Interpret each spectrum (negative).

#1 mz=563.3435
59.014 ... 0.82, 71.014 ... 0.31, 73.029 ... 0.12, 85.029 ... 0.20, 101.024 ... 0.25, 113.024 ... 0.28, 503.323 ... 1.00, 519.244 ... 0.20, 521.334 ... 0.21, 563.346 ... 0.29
Ion formula C28H51O11-; adduct and structure open. Collision energy 27.5.
Peak assignments: m/z 59.014 C2H3O2-; m/z 71.014 C3H3O2-; m/z 73.029 C3H5O2-; m/z 85.029 C4H5O2-; m/z 101.024 C4H5O3-; m/z 113.024 C5H5O3-; m/z 503.323 C26H47O9- loss of C2H4O2; m/z 521.334 C26H49O10- loss of C2H2O; m/z 563.346 C28H51O11- (precursor)

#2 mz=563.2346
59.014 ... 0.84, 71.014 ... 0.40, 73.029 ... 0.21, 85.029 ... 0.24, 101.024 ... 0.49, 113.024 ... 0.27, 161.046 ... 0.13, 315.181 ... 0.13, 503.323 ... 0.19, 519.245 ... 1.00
Likely formula C25H40O14 ([M-H]-, ion C25H39O14-). Collision energy 27.5.
Peak assignments: m/z 59.014 C2H3O2-; m/z 71.014 C3H3O2-; m/z 73.029 C3H5O2-; m/z 85.029 C4H5O2-; m/z 101.024 C4H5O3-; m/z 113.024 C5H5O3-; m/z 161.046 C6H9O5-; m/z 315.181 C16H27O6-; m/z 519.245 C24H39O12- loss of CO2

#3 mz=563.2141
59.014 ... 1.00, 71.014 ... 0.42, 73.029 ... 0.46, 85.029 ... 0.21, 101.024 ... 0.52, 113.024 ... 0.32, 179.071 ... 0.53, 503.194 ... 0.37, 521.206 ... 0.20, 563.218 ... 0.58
Ion formula C28H35O12-; adduct and structure open. Collision energy 27.5.
Peak assignments: m/z 59.014 C2H3O2-; m/z 71.014 C3H3O2-; m/z 73.029 C3H5O2-; m/z 85.029 C4H5O2-; m/z 101.024 C4H5O3-; m/z 113.024 C5H5O3-; m/z 179.071 C10H11O3-; m/z 503.194 C26H31O10- loss of C2H4O2; m/z 563.218 C28H35O12- (precursor)

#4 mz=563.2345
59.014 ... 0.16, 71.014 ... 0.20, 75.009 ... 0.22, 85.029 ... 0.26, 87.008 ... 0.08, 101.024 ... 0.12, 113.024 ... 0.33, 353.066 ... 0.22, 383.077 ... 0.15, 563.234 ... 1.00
Likely formula C25H40O14 ([M-H]-, ion C25H39O14-). Collision energy 27.5.
Peak assignments: m/z 59.014 C2H3O2-; m/z 71.014 C3H3O2-; m/z 75.009 C2H3O3-; m/z 85.029 C4H5O2-; m/z 87.008 C3H3O3-; m/z 101.024 C4H5O3-; m/z 113.024 C5H5O3-; m/z 563.234 C25H39O14- (precursor)

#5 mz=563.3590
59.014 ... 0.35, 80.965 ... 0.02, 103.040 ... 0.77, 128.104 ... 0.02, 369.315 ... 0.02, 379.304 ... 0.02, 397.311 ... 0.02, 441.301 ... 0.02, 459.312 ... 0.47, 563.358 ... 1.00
Ion formula C32H51O8-; adduct and structure open. Collision energy 27.5.
Peak assignments: m/z 59.014 C2H3O2-; m/z 103.040 C4H7O3-; m/z 459.312 C28H43O5- loss of C4H8O3; m/z 563.358 C32H51O8- (precursor)

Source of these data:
Species named by the depositors: Selaginella moellendorffii
MS platform: Q Exactive
Project: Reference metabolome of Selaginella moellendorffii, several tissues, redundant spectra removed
